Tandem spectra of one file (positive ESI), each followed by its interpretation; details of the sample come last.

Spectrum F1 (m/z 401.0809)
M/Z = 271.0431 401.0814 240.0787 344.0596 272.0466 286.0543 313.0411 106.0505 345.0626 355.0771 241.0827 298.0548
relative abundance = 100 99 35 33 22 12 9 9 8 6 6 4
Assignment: Formula only (level 4): C19H16N2O6S, [M+H]+. Eluted at 16.6 min.
Peak formulas, by exact mass: 106.0505: C3H8NO3+ | 240.0787: C15H12O3+• | 271.0431: C15H11O3S+ | 286.0543: C15H12NO3S+ | 298.0548: C16H12NO3S+ | 344.0596: C17H14NO5S+ | 355.0771: C18H15N2O4S+ | 401.0814: C19H17N2O6S+ (precursor)

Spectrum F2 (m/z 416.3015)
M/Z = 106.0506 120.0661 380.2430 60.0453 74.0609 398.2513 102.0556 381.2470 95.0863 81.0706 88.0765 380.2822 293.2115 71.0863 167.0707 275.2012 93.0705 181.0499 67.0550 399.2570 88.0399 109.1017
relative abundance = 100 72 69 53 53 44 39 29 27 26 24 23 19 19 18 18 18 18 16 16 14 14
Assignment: Ion C22H42NO6+, likely [M+H]+ of C22H41NO6; structure open. (p = 0.92). Eluted at 16.6 min.
Peak formulas, by exact mass: 60.0453: C2H6NO+ | 67.0550: C5H7+ | 71.0863: C5H11+ | 74.0609: C3H8NO+ | 81.0706: C6H9+ | 88.0399: C3H6NO2+ | 88.0765: C4H10NO+ | 93.0705: C7H9+ | 95.0863: C7H11+ | 102.0556: C4H8NO2+ | 106.0506: C3H8NO3+ | 109.1017: C8H13+ | 120.0661: C4H10NO3+ | 167.0707: C9H11O3+ | 181.0499: C9H9O4+ | 380.2822: C22H38NO4+

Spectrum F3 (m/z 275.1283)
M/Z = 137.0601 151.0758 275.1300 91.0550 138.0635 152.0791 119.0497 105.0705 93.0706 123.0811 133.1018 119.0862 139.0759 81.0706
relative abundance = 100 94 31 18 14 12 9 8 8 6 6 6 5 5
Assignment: [M+H]+ of C16H18O4; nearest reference c1(O)ccc(CCc2cc(O)cc(OC)c2)cc1OC, or a close isomer. Eluted at 16.6 min.
Peak formulas, by exact mass: 91.0550: C7H7+ | 93.0706: C7H9+ | 119.0497: C8H7O+ | 123.0811: C8H11O+ | 137.0601: C8H9O2+ | 139.0759: C8H11O2+ | 151.0758: C9H11O2+ | 275.1300: C16H19O4+ (precursor)

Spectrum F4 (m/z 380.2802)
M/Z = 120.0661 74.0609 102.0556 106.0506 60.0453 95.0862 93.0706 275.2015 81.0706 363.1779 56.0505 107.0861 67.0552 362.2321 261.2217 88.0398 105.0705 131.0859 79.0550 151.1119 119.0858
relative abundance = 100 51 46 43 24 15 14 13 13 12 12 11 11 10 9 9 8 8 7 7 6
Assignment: Ion formula C22H38NO4+; adduct and structure open. (p = 1.00). Eluted at 16.6 min.
Peak formulas, by exact mass: 56.0505: C3H6N+ | 60.0453: C2H6NO+ | 67.0552: C5H7+ | 74.0609: C3H8NO+ | 79.0550: C6H7+ | 81.0706: C6H9+ | 88.0398: C3H6NO2+ | 93.0706: C7H9+ | 95.0862: C7H11+ | 102.0556: C4H8NO2+ | 105.0705: C8H9+ | 106.0506: C3H8NO3+ | 107.0861: C8H11+ | 119.0858: C9H11+ | 120.0661: C4H10NO3+ | 131.0859: C10H11+ | 151.1119: C10H15O+ | 275.2015: C18H27O2+

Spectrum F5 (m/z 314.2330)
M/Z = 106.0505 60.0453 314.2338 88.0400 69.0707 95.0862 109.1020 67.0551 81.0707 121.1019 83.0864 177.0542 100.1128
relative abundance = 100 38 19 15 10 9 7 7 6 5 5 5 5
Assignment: Ion formula C17H32NO4+; adduct and structure open. (p = 0.99). Eluted at 16.6 min.
Peak formulas, by exact mass: 60.0453: C2H6NO+ | 67.0551: C5H7+ | 69.0707: C5H9+ | 81.0707: C6H9+ | 83.0864: C6H11+ | 88.0400: C3H6NO2+ | 95.0862: C7H11+ | 100.1128: C6H14N+ | 106.0505: C3H8NO3+ | 109.1020: C8H13+ | 121.1019: C9H13+ | 314.2338: C17H32NO4+ (precursor)

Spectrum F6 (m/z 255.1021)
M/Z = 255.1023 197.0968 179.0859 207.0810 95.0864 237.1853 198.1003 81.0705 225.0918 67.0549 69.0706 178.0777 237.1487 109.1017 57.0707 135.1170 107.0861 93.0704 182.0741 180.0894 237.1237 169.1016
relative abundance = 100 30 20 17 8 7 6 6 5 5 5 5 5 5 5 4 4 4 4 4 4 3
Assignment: Ion formula C16H15O3+; adduct and structure open. (p = 0.99). Eluted at 16.7 min.
Peak formulas, by exact mass: 57.0707: C4H9+ | 67.0549: C5H7+ | 69.0706: C5H9+ | 81.0705: C6H9+ | 93.0704: C7H9+ | 107.0861: C8H11+ | 169.1016: C13H13+ | 179.0859: C14H11+ | 182.0741: C13H10O+• | 197.0968: C14H13O+ | 207.0810: C15H11O+ | 225.0918: C15H13O2+ | 255.1023: C16H15O3+ (precursor)

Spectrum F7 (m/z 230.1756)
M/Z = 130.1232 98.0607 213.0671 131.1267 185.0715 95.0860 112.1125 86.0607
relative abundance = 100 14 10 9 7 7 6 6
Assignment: [M+H]+ of C12H23NO3. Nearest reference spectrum Icaridin, CCC(C)OC(=O)N1CCCCC1CCO; the fit is partial, so an isomer is as likely. Eluted at 16.7 min.
Peak formulas, by exact mass: 95.0860: C7H11+ | 112.1125: C7H14N+ | 130.1232: C7H16NO+

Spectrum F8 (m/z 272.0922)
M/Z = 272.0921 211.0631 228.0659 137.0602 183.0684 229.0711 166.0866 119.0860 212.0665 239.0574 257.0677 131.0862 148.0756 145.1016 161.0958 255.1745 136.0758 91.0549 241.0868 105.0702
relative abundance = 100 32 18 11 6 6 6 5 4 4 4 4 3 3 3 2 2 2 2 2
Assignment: Ion C15H14NO4+, likely [M+H]+ of C15H13NO4; structure open. (p = 0.99). Eluted at 16.7 min.
Peak formulas, by exact mass: 91.0549: C7H7+ | 105.0702: C8H9+ | 119.0860: C9H11+ | 131.0862: C10H11+ | 136.0758: C8H10NO+ | 137.0602: C8H9O2+ | 148.0756: C9H10NO+ | 183.0684: C12H9NO+• | 211.0631: C13H9NO2+• | 228.0659: C13H10NO3+ | 272.0921: C15H14NO4+ (precursor)

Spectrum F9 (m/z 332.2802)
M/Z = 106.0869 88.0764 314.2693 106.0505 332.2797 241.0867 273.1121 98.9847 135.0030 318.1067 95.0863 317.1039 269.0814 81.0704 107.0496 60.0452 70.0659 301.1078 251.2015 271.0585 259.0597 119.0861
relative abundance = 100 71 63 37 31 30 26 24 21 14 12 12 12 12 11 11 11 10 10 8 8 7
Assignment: Ion formula C18H38NO4+; adduct and structure open. (p = 0.94). Eluted at 16.7 min.
Peak formulas, by exact mass: 60.0452: C2H6NO+ | 70.0659: C4H8N+ | 81.0704: C6H9+ | 88.0764: C4H10NO+ | 95.0863: C7H11+ | 106.0505: C3H8NO3+ | 106.0869: C4H12NO2+ | 107.0496: C7H7O+ | 119.0861: C9H11+ | 251.2015: C16H27O2+ | 332.2797: C18H38NO4+ (precursor)

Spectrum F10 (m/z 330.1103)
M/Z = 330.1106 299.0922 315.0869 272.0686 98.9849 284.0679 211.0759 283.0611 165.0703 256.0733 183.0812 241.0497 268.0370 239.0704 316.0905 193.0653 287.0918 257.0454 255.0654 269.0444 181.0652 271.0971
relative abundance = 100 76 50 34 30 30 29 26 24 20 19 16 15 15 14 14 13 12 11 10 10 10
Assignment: No confident match or formula. Eluted at 16.7 min.

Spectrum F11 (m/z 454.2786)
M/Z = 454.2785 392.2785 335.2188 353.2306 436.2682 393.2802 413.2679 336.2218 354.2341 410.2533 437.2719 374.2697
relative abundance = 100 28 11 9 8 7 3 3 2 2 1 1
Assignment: Ion C22H41NNaO7+, likely [M+Na]+ of C22H41NO7; structure open. (p = 0.98). Eluted at 16.8 min.
Peak formulas, by exact mass: 374.2697: C21H37NNaO3+ | 392.2785: C21H39NNaO4+ | 410.2533: C20H37NNaO6+ | 436.2682: C22H39NNaO6+ | 454.2785: C22H41NNaO7+ (precursor)

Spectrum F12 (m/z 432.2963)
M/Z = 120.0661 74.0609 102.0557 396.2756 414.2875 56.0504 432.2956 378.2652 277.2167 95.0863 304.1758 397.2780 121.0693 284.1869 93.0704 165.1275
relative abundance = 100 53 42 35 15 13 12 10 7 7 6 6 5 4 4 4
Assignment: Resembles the [M+H]+ spectrum of 3-hydroxyhexadecanoyl homoserine (CCCCCCCCCCCCCC(O)CC(=O)NC(CCO)C(=O)O, m/z 374.2901); the precursor differs by +C2H2O2. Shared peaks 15, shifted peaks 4. Likely C22H41NO7, observed as [M+H]+. The scaffold is a hypothesis. Eluted at 16.8 min.
Peak formulas, by exact mass: 56.0504: C3H6N+ | 74.0609: C3H8NO+ | 93.0704: C7H9+ | 95.0863: C7H11+ | 102.0557: C4H8NO2+ | 120.0661: C4H10NO3+ | 378.2652: C22H36NO4+ | 396.2756: C22H38NO5+ | 414.2875: C22H40NO6+ | 432.2956: C22H42NO7+ (precursor)

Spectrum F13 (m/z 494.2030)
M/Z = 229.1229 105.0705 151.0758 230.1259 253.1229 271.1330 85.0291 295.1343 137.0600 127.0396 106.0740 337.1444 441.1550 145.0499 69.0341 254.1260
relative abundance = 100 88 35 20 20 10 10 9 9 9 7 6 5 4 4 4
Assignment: Ion C24H32NO10+, likely [M+NH4]+ of C24H28O10; structure open. (p = 0.99). Eluted at 16.8 min.
Peak formulas, by exact mass: 69.0341: C4H5O+ | 85.0291: C4H5O2+ | 105.0705: C8H9+ | 127.0396: C6H7O3+ | 137.0600: C8H9O2+ | 145.0499: C6H9O4+ | 151.0758: C9H11O2+ | 229.1229: C15H17O2+ | 253.1229: C17H17O2+ | 295.1343: C19H19O3+ | 337.1444: C21H21O4+

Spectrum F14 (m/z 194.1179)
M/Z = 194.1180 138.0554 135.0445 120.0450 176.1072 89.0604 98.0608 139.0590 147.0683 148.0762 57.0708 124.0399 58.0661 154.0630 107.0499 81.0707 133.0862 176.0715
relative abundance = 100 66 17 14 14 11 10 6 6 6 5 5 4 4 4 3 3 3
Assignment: Ion C11H16NO2+, likely [M+H]+ of C11H15NO2; structure open. (p = 0.87). Eluted at 16.8 min.
Peak formulas, by exact mass: 57.0708: C4H9+ | 58.0661: C3H8N+ | 81.0707: C6H9+ | 98.0608: C5H8NO+ | 107.0499: C7H7O+ | 120.0450: C7H6NO+ | 124.0399: C6H6NO2+ | 135.0445: C8H7O2+ | 138.0554: C7H8NO2+ | 148.0762: C9H10NO+ | 176.1072: C11H14NO+ | 194.1180: C11H16NO2+ (precursor)

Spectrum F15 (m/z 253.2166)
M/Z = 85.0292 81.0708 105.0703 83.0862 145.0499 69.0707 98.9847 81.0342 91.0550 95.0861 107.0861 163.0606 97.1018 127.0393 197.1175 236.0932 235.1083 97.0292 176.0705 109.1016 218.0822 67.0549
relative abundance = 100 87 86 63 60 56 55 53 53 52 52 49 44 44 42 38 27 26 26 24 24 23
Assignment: Level 4: C16H29O2+. Eluted at 16.8 min.
Peak formulas, by exact mass: 67.0549: C5H7+ | 69.0707: C5H9+ | 81.0342: C5H5O+ | 81.0708: C6H9+ | 83.0862: C6H11+ | 85.0292: C4H5O2+ | 91.0550: C7H7+ | 95.0861: C7H11+ | 97.0292: C5H5O2+ | 97.1018: C7H13+ | 105.0703: C8H9+ | 107.0861: C8H11+ | 109.1016: C8H13+

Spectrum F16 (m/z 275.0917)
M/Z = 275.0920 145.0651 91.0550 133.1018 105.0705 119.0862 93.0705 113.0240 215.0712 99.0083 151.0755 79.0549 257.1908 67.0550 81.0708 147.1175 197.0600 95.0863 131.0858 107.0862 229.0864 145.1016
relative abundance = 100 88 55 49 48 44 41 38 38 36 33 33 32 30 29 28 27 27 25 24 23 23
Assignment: Ion formula C15H15O5+; adduct and structure open. (p = 0.99). Eluted at 16.8 min.
Peak formulas, by exact mass: 67.0550: C5H7+ | 79.0549: C6H7+ | 81.0708: C6H9+ | 91.0550: C7H7+ | 93.0705: C7H9+ | 95.0863: C7H11+ | 99.0083: C4H3O3+ | 105.0705: C8H9+ | 107.0862: C8H11+ | 113.0240: C5H5O3+ | 119.0862: C9H11+ | 131.0858: C10H11+ | 145.0651: C10H9O+ | 145.1016: C11H13+ | 151.0755: C9H11O2+ | 197.0600: C13H9O2+ | 215.0712: C13H11O3+ | 229.0864: C14H13O3+ | 275.0920: C15H15O5+ (precursor)

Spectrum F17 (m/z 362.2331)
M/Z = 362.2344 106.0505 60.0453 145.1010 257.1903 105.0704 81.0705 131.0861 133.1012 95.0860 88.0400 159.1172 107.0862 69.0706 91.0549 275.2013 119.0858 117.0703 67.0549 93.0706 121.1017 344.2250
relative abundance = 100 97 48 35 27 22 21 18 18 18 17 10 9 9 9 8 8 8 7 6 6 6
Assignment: Ion formula C21H32NO4+; adduct and structure open. (p = 1.00). Eluted at 16.8 min.
Peak formulas, by exact mass: 60.0453: C2H6NO+ | 67.0549: C5H7+ | 69.0706: C5H9+ | 81.0705: C6H9+ | 88.0400: C3H6NO2+ | 91.0549: C7H7+ | 93.0706: C7H9+ | 95.0860: C7H11+ | 105.0704: C8H9+ | 106.0505: C3H8NO3+ | 107.0862: C8H11+ | 117.0703: C9H9+ | 119.0858: C9H11+ | 121.1017: C9H13+ | 131.0861: C10H11+ | 133.1012: C10H13+ | 159.1172: C12H15+ | 275.2013: C18H27O2+ | 344.2250: C21H30NO3+ | 362.2344: C21H32NO4+ (precursor)

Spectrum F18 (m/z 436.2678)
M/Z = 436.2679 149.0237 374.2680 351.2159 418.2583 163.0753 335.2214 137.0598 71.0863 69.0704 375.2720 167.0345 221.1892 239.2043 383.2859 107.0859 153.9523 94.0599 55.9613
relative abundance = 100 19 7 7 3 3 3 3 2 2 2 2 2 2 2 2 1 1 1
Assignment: Ion C22H39NNaO6+, likely [M+Na]+ of C22H39NO6; structure open. (p = 0.93). Eluted at 16.9 min.
Peak formulas, by exact mass: 69.0704: C5H9+ | 71.0863: C5H11+ | 107.0859: C8H11+ | 137.0598: C8H9O2+ | 149.0237: C8H5O3+ | 163.0753: C10H11O2+ | 167.0345: C8H7O4+ | 221.1892: C13H26NaO+ | 335.2214: C18H32NaO4+ | 351.2159: C18H32NaO5+ | 374.2680: C21H37NNaO3+ | 418.2583: C22H37NNaO5+ | 436.2679: C22H39NNaO6+ (precursor)

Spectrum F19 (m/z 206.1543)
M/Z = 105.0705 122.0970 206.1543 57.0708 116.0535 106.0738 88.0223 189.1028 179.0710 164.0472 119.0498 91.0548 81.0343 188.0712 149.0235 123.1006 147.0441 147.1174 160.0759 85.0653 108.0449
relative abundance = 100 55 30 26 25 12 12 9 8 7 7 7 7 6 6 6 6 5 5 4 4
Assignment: Ion C13H20NO+, likely [M+H]+ of C13H19NO; structure open. (p = 0.99). Eluted at 16.9 min.
Peak formulas, by exact mass: 57.0708: C4H9+ | 81.0343: C5H5O+ | 85.0653: C5H9O+ | 91.0548: C7H7+ | 105.0705: C8H9+ | 108.0449: C6H6NO+ | 119.0498: C8H7O+ | 122.0970: C8H12N+ | 147.1174: C11H15+ | 206.1543: C13H20NO+ (precursor)

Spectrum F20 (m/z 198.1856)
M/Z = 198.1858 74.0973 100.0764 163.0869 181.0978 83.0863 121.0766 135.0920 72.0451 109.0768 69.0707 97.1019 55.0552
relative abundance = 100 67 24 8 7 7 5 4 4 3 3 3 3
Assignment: Ion formula C12H24NO+; adduct and structure open. (p = 0.94). Eluted at 16.9 min.
Peak formulas, by exact mass: 55.0552: C4H7+ | 69.0707: C5H9+ | 72.0451: C3H6NO+ | 74.0973: C4H12N+ | 83.0863: C6H11+ | 97.1019: C7H13+ | 100.0764: C5H10NO+ | 198.1858: C12H24NO+ (precursor)

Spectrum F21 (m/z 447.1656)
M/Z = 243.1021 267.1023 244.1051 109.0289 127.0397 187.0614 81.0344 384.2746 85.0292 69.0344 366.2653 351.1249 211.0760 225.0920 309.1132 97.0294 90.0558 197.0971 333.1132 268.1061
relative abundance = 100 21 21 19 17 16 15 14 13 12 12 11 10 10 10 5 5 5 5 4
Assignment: Ion C23H27O9+, likely [M+H]+ of C23H26O9; structure open. (p = 0.99). Eluted at 17.0 min.
Peak formulas, by exact mass: 69.0344: C4H5O+ | 81.0344: C5H5O+ | 85.0292: C4H5O2+ | 97.0294: C5H5O2+ | 109.0289: C6H5O2+ | 127.0397: C6H7O3+ | 187.0614: C8H11O5+ | 197.0971: C14H13O+ | 211.0760: C14H11O2+ | 225.0920: C15H13O2+ | 243.1021: C15H15O3+ | 267.1023: C17H15O3+ | 309.1132: C19H17O4+ | 333.1132: C21H17O4+ | 351.1249: C21H19O5+

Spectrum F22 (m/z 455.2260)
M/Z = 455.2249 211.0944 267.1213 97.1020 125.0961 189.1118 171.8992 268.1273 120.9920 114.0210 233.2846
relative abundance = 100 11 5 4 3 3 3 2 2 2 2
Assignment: No confident match or formula. Eluted at 17.0 min.

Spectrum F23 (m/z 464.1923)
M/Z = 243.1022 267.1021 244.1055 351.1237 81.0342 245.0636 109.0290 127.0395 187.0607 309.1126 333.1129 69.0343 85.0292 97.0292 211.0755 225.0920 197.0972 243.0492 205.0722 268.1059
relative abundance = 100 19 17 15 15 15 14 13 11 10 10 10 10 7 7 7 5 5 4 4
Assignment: Ion C23H30NO9+, likely [M+NH4]+ of C23H26O9; structure open. (p = 1.00). Eluted at 17.0 min.
Peak formulas, by exact mass: 69.0343: C4H5O+ | 81.0342: C5H5O+ | 85.0292: C4H5O2+ | 97.0292: C5H5O2+ | 109.0290: C6H5O2+ | 127.0395: C6H7O3+ | 187.0607: C8H11O5+ | 197.0972: C14H13O+ | 205.0722: C8H13O6+ | 225.0920: C15H13O2+ | 243.1022: C15H15O3+ | 267.1021: C17H15O3+ | 351.1237: C21H19O5+

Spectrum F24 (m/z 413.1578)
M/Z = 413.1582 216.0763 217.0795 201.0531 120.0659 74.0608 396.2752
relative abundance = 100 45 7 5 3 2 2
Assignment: Ion C21H26NaO7+, likely [M+Na]+ of C21H26O7; structure open. (p = 0.97). Eluted at 17.1 min.
Candidates for C21H26O7 [M+Na]+, with the chance of each: C=CCc1cc(OC)c(OC(CO)C(O)c2ccc(O)c(OC)c2)c(OC)c1 (in silico): 0.07 | C=CCc1cc(OC)c(OC(C)C(O)c2cc(O)c(O)c(OC)c2)c(OC)c1 (in silico): 0.06 | other: 0.87
Peak formulas, by exact mass: 201.0531: C10H10NaO3+ | 216.0763: C11H13NaO3+• | 413.1582: C21H26NaO7+ (precursor)

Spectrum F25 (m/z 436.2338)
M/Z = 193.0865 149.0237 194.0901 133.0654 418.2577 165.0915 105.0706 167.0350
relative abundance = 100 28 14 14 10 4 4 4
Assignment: Ion C23H34NO7+, likely [M+NH4]+ of C23H30O7; structure open. (p = 0.99). Eluted at 17.1 min.
Candidates for C23H30O7 [M+NH4]+, with the chance of each: C=CCc1cc(OC)c(OC(C)C(O)c2cc(OC)c(OC)c(OC)c2)c(OC)c1: 0.25 | C=CCc1cc(OC)c(OC(C)C(OC)c2cc(OC)c(O)c(OC)c2)c(OC)c1 (in silico): 0.09 | other: 0.66
Peak formulas, by exact mass: 105.0706: C8H9+ | 133.0654: C9H9O+ | 149.0237: C8H5O3+ | 165.0915: C10H13O2+ | 167.0350: C8H7O4+ | 193.0865: C11H13O3+

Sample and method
Source: Cyrtopodium glutiniferum
Mass spectrometer: Q Exactive Plus
Study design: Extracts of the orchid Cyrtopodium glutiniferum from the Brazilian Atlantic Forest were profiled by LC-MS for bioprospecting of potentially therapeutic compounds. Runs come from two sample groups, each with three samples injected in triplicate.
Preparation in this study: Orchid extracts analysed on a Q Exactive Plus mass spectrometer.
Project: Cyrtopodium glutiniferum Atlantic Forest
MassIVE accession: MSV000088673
